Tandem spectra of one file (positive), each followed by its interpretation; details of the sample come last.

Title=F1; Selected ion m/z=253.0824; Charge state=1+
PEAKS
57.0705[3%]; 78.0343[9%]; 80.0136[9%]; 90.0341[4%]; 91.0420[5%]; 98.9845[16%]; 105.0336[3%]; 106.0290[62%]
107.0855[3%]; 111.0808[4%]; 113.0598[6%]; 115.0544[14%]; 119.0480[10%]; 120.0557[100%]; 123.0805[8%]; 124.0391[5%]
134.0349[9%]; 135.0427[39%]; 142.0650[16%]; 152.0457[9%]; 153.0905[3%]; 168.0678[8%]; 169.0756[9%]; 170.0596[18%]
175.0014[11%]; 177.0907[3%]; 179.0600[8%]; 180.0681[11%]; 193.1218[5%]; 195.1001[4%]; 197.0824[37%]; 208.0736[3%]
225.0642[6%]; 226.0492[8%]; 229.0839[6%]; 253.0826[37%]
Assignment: C12H9N6O+; most likely C12H8N6O as [M+H]+. No structure assigned. (p = 0.95). RT 12.8 min.
Peak formulas, by exact mass: 78.0343 C5H4N+ | 80.0136 C4H2NO+ | 90.0341 C6H4N+ | 106.0290 C6H4NO+ | 119.0480 C6H5N3+• | 120.0557 C6H6N3+ | 134.0349 C6H4N3O+ | 197.0824 C11H9N4+ | 253.0826 C12H9N6O+ (precursor)
Structure candidates for C12H8N6O [M+H]+, most likely first: 18% 1-(benzotriazol-1-yloxy)benzotriazole, c1ccc2c(c1)nnn2On1nnc2ccccc21 | 5% 5-(2H-benzotriazol-5-yloxy)-2H-benzotriazole, c1cc2n[nH]nc2cc1Oc1ccc2n[nH]nc2c1 | 77% other

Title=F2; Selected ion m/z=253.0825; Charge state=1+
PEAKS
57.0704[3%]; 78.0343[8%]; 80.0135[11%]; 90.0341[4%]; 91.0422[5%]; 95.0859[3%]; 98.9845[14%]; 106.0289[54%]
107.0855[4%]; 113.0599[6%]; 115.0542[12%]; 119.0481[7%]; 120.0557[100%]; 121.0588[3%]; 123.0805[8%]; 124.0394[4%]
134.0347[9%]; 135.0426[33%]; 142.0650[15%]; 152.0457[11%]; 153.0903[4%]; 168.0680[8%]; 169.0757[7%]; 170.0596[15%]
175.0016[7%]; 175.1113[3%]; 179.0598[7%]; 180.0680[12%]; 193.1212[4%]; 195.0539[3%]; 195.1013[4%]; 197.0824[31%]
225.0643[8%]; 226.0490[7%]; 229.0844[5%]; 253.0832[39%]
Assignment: C12H9N6O+; most likely C12H8N6O as [M+H]+. No structure assigned. Class: Benzotriazoles. (p = 0.95). RT 12.6 min.
Peak formulas, by exact mass: 78.0343 C5H4N+ | 80.0135 C4H2NO+ | 106.0289 C6H4NO+ | 120.0557 C6H6N3+ | 134.0347 C6H4N3O+ | 197.0824 C11H9N4+ | 253.0832 C12H9N6O+ (precursor)
Structure candidates for C12H8N6O [M+H]+, most likely first: 18% 1-(benzotriazol-1-yloxy)benzotriazole, c1ccc2c(c1)nnn2On1nnc2ccccc21 | 5% 5-(2H-benzotriazol-5-yloxy)-2H-benzotriazole, c1cc2n[nH]nc2cc1Oc1ccc2n[nH]nc2c1 | 77% other

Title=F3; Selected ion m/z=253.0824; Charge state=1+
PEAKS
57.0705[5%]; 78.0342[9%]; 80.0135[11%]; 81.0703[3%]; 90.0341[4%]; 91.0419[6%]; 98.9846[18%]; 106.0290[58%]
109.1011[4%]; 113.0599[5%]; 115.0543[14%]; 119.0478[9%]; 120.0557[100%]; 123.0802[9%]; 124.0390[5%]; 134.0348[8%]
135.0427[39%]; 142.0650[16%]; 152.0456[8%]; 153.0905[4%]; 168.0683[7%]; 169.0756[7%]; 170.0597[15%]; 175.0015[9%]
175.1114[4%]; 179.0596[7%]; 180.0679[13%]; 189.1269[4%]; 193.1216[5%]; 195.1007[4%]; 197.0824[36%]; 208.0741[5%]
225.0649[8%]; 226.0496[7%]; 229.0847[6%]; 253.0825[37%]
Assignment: C12H9N6O+; most likely C12H8N6O as [M+H]+. No structure assigned. Class: Benzotriazoles. (p = 0.95). RT 12.6 min.
Peak formulas, by exact mass: 78.0342 C5H4N+ | 80.0135 C4H2NO+ | 106.0290 C6H4NO+ | 120.0557 C6H6N3+ | 134.0348 C6H4N3O+ | 135.0427 C6H5N3O+• | 197.0824 C11H9N4+ | 253.0825 C12H9N6O+ (precursor)
Structure candidates for C12H8N6O [M+H]+, most likely first: 18% 1-(benzotriazol-1-yloxy)benzotriazole, c1ccc2c(c1)nnn2On1nnc2ccccc21 | 5% 5-(2H-benzotriazol-5-yloxy)-2H-benzotriazole, c1cc2n[nH]nc2cc1Oc1ccc2n[nH]nc2c1 | 77% other

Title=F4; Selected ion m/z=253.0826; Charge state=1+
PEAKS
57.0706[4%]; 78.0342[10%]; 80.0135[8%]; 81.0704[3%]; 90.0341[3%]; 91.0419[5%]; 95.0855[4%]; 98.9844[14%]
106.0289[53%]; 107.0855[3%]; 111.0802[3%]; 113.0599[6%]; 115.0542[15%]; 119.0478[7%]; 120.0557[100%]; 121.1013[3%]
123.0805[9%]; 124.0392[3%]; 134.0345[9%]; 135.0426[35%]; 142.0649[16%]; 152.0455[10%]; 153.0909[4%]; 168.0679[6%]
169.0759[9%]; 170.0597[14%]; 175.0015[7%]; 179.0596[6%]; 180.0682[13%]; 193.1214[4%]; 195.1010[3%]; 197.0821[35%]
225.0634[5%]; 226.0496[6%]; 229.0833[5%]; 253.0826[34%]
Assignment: C12H9N6O+; most likely C12H8N6O as [M+H]+. No structure assigned. Class: Benzotriazoles. (p = 0.95). RT 12.6 min.
Peak formulas, by exact mass: 78.0342 C5H4N+ | 80.0135 C4H2NO+ | 106.0289 C6H4NO+ | 120.0557 C6H6N3+ | 134.0345 C6H4N3O+ | 197.0821 C11H9N4+ | 253.0826 C12H9N6O+ (precursor)
Structure candidates for C12H8N6O [M+H]+, most likely first: 18% 1-(benzotriazol-1-yloxy)benzotriazole, c1ccc2c(c1)nnn2On1nnc2ccccc21 | 5% 5-(2H-benzotriazol-5-yloxy)-2H-benzotriazole, c1cc2n[nH]nc2cc1Oc1ccc2n[nH]nc2c1 | 77% other

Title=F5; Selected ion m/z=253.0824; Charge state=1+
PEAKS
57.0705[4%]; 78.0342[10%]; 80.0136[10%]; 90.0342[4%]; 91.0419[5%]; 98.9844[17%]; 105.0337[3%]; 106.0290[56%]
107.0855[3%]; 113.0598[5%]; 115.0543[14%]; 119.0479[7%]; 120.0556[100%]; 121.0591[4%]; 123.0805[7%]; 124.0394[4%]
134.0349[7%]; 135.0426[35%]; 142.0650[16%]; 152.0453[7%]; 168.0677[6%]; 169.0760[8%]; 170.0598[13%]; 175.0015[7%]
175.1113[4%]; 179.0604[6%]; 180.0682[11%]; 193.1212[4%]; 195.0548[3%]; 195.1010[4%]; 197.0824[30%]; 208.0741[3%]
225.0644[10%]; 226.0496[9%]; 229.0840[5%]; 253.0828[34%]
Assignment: C12H9N6O+; most likely C12H8N6O as [M+H]+. No structure assigned. Class: Benzotriazoles. (p = 0.95). RT 12.7 min.
Peak formulas, by exact mass: 78.0342 C5H4N+ | 80.0136 C4H2NO+ | 106.0290 C6H4NO+ | 120.0556 C6H6N3+ | 134.0349 C6H4N3O+ | 197.0824 C11H9N4+ | 253.0828 C12H9N6O+ (precursor)
Structure candidates for C12H8N6O [M+H]+, most likely first: 18% 1-(benzotriazol-1-yloxy)benzotriazole, c1ccc2c(c1)nnn2On1nnc2ccccc21 | 5% 5-(2H-benzotriazol-5-yloxy)-2H-benzotriazole, c1cc2n[nH]nc2cc1Oc1ccc2n[nH]nc2c1 | 77% other

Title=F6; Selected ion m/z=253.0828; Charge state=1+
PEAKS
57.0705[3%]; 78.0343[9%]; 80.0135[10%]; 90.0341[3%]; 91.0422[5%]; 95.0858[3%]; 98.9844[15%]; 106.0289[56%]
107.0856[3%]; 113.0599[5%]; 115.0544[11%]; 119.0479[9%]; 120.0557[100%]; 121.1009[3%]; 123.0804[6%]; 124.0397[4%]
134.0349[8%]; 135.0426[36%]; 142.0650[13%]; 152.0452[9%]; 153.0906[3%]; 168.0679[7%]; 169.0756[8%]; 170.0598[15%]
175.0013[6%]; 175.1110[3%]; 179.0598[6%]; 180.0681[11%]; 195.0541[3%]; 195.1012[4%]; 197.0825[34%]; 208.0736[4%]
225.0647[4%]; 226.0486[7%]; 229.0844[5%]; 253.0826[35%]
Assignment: C12H9N6O+; most likely C12H8N6O as [M+H]+. No structure assigned. (p = 0.95). RT 12.7 min.
Peak formulas, by exact mass: 78.0343 C5H4N+ | 80.0135 C4H2NO+ | 106.0289 C6H4NO+ | 120.0557 C6H6N3+ | 134.0349 C6H4N3O+ | 197.0825 C11H9N4+ | 253.0826 C12H9N6O+ (precursor)
Structure candidates for C12H8N6O [M+H]+, most likely first: 18% 1-(benzotriazol-1-yloxy)benzotriazole, c1ccc2c(c1)nnn2On1nnc2ccccc21 | 5% 5-(2H-benzotriazol-5-yloxy)-2H-benzotriazole, c1cc2n[nH]nc2cc1Oc1ccc2n[nH]nc2c1 | 77% other

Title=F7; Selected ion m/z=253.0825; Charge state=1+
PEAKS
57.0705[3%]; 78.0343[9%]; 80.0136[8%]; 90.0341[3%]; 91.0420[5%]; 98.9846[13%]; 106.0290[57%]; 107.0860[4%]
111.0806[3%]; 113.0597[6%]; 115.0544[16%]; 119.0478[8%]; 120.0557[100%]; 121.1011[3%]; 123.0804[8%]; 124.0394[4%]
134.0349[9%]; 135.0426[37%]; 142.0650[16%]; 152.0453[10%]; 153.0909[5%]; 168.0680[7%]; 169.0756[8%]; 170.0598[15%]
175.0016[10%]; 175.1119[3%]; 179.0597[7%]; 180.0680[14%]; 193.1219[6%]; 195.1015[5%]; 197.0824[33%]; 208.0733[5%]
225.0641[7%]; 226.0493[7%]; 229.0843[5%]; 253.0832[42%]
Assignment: C12H9N6O+; most likely C12H8N6O as [M+H]+. No structure assigned. Class: Benzotriazoles. (p = 0.95). RT 12.5 min.
Peak formulas, by exact mass: 78.0343 C5H4N+ | 80.0136 C4H2NO+ | 106.0290 C6H4NO+ | 120.0557 C6H6N3+ | 134.0349 C6H4N3O+ | 197.0824 C11H9N4+ | 253.0832 C12H9N6O+ (precursor)
Structure candidates for C12H8N6O [M+H]+, most likely first: 18% 1-(benzotriazol-1-yloxy)benzotriazole, c1ccc2c(c1)nnn2On1nnc2ccccc21 | 5% 5-(2H-benzotriazol-5-yloxy)-2H-benzotriazole, c1cc2n[nH]nc2cc1Oc1ccc2n[nH]nc2c1 | 77% other

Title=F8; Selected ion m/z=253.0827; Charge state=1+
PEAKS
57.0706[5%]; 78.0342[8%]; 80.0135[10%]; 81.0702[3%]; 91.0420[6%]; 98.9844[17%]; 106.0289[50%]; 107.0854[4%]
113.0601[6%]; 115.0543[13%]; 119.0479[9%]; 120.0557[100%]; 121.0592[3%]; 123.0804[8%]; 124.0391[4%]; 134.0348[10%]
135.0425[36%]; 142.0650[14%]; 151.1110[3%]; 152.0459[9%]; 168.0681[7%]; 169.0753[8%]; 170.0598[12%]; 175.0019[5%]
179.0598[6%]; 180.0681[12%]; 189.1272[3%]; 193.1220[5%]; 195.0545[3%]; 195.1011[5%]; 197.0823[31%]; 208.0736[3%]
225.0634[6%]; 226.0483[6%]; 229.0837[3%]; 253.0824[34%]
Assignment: C12H9N6O+; most likely C12H8N6O as [M+H]+. No structure assigned. Class: Benzotriazoles. (p = 0.95). RT 12.5 min.
Peak formulas, by exact mass: 78.0342 C5H4N+ | 80.0135 C4H2NO+ | 106.0289 C6H4NO+ | 120.0557 C6H6N3+ | 134.0348 C6H4N3O+ | 197.0823 C11H9N4+ | 253.0824 C12H9N6O+ (precursor)
Structure candidates for C12H8N6O [M+H]+, most likely first: 18% 1-(benzotriazol-1-yloxy)benzotriazole, c1ccc2c(c1)nnn2On1nnc2ccccc21 | 5% 5-(2H-benzotriazol-5-yloxy)-2H-benzotriazole, c1cc2n[nH]nc2cc1Oc1ccc2n[nH]nc2c1 | 77% other

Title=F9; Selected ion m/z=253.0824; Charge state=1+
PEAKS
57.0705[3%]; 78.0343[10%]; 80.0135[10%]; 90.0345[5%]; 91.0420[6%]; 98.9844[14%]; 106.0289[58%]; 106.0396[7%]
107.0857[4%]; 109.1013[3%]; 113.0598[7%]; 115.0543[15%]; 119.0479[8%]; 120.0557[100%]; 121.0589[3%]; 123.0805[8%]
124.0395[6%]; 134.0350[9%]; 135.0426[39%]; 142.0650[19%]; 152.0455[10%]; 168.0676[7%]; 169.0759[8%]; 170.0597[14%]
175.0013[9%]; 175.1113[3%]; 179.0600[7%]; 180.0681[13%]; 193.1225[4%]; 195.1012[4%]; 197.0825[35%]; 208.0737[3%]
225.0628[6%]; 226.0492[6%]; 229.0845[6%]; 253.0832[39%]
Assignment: C12H9N6O+; most likely C12H8N6O as [M+H]+. No structure assigned. Class: Benzotriazoles. (p = 0.95). RT 12.7 min.
Peak formulas, by exact mass: 78.0343 C5H4N+ | 80.0135 C4H2NO+ | 90.0345 C6H4N+ | 106.0289 C6H4NO+ | 106.0396 C5H4N3+ | 120.0557 C6H6N3+ | 134.0350 C6H4N3O+ | 197.0825 C11H9N4+ | 253.0832 C12H9N6O+ (precursor)
Structure candidates for C12H8N6O [M+H]+, most likely first: 18% 1-(benzotriazol-1-yloxy)benzotriazole, c1ccc2c(c1)nnn2On1nnc2ccccc21 | 5% 5-(2H-benzotriazol-5-yloxy)-2H-benzotriazole, c1cc2n[nH]nc2cc1Oc1ccc2n[nH]nc2c1 | 77% other

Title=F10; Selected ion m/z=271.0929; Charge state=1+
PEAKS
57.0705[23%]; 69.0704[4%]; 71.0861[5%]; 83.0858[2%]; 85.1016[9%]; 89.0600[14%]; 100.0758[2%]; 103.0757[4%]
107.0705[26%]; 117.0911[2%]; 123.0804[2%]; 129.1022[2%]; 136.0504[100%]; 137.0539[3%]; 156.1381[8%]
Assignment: Ion formula C12H11N6O2+; adduct and structure open. Another ion of the same compound would help confirm this. (p = 0.92). RT 12.5 min.
Peak formulas, by exact mass: 136.0504 C6H6N3O+

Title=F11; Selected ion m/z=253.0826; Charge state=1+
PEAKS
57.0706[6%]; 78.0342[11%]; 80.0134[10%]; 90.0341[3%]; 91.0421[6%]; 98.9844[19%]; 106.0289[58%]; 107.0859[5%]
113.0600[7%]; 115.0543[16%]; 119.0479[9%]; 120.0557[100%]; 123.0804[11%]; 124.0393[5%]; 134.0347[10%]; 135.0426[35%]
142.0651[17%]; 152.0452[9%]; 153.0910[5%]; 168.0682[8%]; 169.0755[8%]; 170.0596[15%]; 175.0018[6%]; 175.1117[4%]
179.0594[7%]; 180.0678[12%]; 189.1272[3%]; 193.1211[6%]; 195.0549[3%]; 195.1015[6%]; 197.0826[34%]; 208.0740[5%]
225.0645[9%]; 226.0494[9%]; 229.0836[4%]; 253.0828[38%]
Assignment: C12H9N6O+; most likely C12H8N6O as [M+H]+. No structure assigned. (p = 0.95). RT 12.4 min.
Peak formulas, by exact mass: 78.0342 C5H4N+ | 80.0134 C4H2NO+ | 106.0289 C6H4NO+ | 120.0557 C6H6N3+ | 134.0347 C6H4N3O+ | 197.0826 C11H9N4+ | 253.0828 C12H9N6O+ (precursor)
Structure candidates for C12H8N6O [M+H]+, most likely first: 18% 1-(benzotriazol-1-yloxy)benzotriazole, c1ccc2c(c1)nnn2On1nnc2ccccc21 | 5% 5-(2H-benzotriazol-5-yloxy)-2H-benzotriazole, c1cc2n[nH]nc2cc1Oc1ccc2n[nH]nc2c1 | 77% other

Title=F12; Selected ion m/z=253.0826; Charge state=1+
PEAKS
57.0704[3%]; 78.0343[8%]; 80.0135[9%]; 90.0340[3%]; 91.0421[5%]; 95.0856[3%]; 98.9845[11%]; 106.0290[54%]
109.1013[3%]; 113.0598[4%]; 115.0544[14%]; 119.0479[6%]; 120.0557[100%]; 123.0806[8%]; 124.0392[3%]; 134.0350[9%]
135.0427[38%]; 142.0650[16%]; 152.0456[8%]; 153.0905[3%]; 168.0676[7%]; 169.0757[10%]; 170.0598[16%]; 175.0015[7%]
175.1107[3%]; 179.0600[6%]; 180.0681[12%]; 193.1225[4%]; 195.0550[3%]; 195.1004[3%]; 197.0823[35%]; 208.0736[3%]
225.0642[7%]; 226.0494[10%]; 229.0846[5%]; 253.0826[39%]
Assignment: C12H9N6O+; most likely C12H8N6O as [M+H]+. No structure assigned. Class: Benzotriazoles. (p = 0.95). RT 12.7 min.
Peak formulas, by exact mass: 78.0343 C5H4N+ | 80.0135 C4H2NO+ | 106.0290 C6H4NO+ | 120.0557 C6H6N3+ | 134.0350 C6H4N3O+ | 135.0427 C6H5N3O+• | 197.0823 C11H9N4+ | 253.0826 C12H9N6O+ (precursor)
Structure candidates for C12H8N6O [M+H]+, most likely first: 18% 1-(benzotriazol-1-yloxy)benzotriazole, c1ccc2c(c1)nnn2On1nnc2ccccc21 | 5% 5-(2H-benzotriazol-5-yloxy)-2H-benzotriazole, c1cc2n[nH]nc2cc1Oc1ccc2n[nH]nc2c1 | 77% other

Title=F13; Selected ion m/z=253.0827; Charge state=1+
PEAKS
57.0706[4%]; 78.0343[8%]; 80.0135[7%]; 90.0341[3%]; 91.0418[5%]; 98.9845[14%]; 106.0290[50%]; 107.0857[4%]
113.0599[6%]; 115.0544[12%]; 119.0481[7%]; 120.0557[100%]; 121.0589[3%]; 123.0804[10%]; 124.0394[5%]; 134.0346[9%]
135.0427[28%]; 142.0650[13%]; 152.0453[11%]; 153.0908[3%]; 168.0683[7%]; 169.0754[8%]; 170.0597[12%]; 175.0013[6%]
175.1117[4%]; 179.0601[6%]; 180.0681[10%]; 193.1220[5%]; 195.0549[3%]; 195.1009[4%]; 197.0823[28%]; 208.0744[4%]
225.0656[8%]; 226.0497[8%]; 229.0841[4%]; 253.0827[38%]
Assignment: C12H9N6O+; most likely C12H8N6O as [M+H]+. No structure assigned. Class: Benzotriazoles. (p = 0.95). RT 12.5 min.
Peak formulas, by exact mass: 78.0343 C5H4N+ | 80.0135 C4H2NO+ | 106.0290 C6H4NO+ | 120.0557 C6H6N3+ | 134.0346 C6H4N3O+ | 197.0823 C11H9N4+ | 253.0827 C12H9N6O+ (precursor)
Structure candidates for C12H8N6O [M+H]+, most likely first: 18% 1-(benzotriazol-1-yloxy)benzotriazole, c1ccc2c(c1)nnn2On1nnc2ccccc21 | 5% 5-(2H-benzotriazol-5-yloxy)-2H-benzotriazole, c1cc2n[nH]nc2cc1Oc1ccc2n[nH]nc2c1 | 77% other

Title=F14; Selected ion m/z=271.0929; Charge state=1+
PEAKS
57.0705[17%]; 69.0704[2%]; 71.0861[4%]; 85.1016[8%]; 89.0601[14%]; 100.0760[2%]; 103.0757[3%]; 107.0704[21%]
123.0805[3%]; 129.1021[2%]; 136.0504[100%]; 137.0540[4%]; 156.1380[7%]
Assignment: Ion formula C12H11N6O2+; adduct and structure open. Another ion of the same compound would help confirm this. (p = 0.91). RT 12.5 min.
Peak formulas, by exact mass: 136.0504 C6H6N3O+

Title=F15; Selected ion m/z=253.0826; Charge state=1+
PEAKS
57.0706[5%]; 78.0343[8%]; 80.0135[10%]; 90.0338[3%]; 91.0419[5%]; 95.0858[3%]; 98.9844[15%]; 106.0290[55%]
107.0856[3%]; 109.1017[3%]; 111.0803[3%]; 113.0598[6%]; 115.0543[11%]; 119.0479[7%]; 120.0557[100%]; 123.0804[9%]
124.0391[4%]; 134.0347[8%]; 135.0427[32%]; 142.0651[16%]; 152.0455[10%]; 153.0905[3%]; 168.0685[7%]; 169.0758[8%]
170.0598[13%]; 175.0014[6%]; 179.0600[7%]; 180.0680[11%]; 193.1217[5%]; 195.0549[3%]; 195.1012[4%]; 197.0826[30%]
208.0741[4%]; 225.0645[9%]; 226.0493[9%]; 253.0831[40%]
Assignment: C12H9N6O+; most likely C12H8N6O as [M+H]+. No structure assigned. Class: Benzotriazoles. (p = 0.95). RT 12.4 min.
Peak formulas, by exact mass: 78.0343 C5H4N+ | 80.0135 C4H2NO+ | 106.0290 C6H4NO+ | 120.0557 C6H6N3+ | 134.0347 C6H4N3O+ | 197.0826 C11H9N4+ | 253.0831 C12H9N6O+ (precursor)
Structure candidates for C12H8N6O [M+H]+, most likely first: 18% 1-(benzotriazol-1-yloxy)benzotriazole, c1ccc2c(c1)nnn2On1nnc2ccccc21 | 5% 5-(2H-benzotriazol-5-yloxy)-2H-benzotriazole, c1cc2n[nH]nc2cc1Oc1ccc2n[nH]nc2c1 | 77% other

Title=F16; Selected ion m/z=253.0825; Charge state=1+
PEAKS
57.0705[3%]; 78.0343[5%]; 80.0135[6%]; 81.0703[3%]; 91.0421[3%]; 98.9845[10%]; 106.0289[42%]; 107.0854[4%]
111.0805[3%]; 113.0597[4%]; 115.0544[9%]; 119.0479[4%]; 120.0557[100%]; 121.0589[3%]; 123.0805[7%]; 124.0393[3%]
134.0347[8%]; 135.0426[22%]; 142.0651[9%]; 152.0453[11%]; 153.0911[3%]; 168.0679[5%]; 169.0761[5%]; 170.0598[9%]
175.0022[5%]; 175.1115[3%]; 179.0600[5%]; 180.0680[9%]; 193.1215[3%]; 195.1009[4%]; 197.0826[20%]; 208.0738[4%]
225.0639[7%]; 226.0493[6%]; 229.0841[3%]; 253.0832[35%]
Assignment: C12H9N6O+; most likely C12H8N6O as [M+H]+. No structure assigned. Class: Benzotriazoles. (p = 0.95). RT 12.4 min.
Peak formulas, by exact mass: 78.0343 C5H4N+ | 80.0135 C4H2NO+ | 106.0289 C6H4NO+ | 120.0557 C6H6N3+ | 134.0347 C6H4N3O+ | 197.0826 C11H9N4+ | 253.0832 C12H9N6O+ (precursor)
Structure candidates for C12H8N6O [M+H]+, most likely first: 18% 1-(benzotriazol-1-yloxy)benzotriazole, c1ccc2c(c1)nnn2On1nnc2ccccc21 | 5% 5-(2H-benzotriazol-5-yloxy)-2H-benzotriazole, c1cc2n[nH]nc2cc1Oc1ccc2n[nH]nc2c1 | 77% other

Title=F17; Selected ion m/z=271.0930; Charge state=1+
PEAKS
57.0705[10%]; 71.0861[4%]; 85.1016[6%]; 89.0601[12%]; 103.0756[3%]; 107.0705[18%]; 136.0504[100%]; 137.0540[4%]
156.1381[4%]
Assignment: Ion formula C12H11N6O2+; adduct and structure open. Another ion of the same compound would help confirm this. (p = 0.92). RT 12.7 min.
Peak formulas, by exact mass: 136.0504 C6H6N3O+

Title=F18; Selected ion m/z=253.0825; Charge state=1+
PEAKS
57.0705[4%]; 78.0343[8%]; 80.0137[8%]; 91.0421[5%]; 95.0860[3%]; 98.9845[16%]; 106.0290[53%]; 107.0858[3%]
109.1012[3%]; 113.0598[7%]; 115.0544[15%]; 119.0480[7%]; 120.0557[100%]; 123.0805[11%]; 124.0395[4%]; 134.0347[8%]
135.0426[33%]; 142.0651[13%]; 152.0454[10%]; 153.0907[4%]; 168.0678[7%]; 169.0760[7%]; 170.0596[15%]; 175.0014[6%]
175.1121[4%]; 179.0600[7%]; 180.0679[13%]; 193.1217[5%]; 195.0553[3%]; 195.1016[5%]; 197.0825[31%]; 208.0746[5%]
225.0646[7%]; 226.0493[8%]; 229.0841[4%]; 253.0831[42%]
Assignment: C12H9N6O+; most likely C12H8N6O as [M+H]+. No structure assigned. (p = 0.95). RT 12.5 min.
Peak formulas, by exact mass: 78.0343 C5H4N+ | 80.0137 C4H2NO+ | 106.0290 C6H4NO+ | 120.0557 C6H6N3+ | 134.0347 C6H4N3O+ | 197.0825 C11H9N4+ | 253.0831 C12H9N6O+ (precursor)
Structure candidates for C12H8N6O [M+H]+, most likely first: 18% 1-(benzotriazol-1-yloxy)benzotriazole, c1ccc2c(c1)nnn2On1nnc2ccccc21 | 5% 5-(2H-benzotriazol-5-yloxy)-2H-benzotriazole, c1cc2n[nH]nc2cc1Oc1ccc2n[nH]nc2c1 | 77% other

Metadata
Source given for the study: environmental samples
Method: carboxylic derivatization
Study: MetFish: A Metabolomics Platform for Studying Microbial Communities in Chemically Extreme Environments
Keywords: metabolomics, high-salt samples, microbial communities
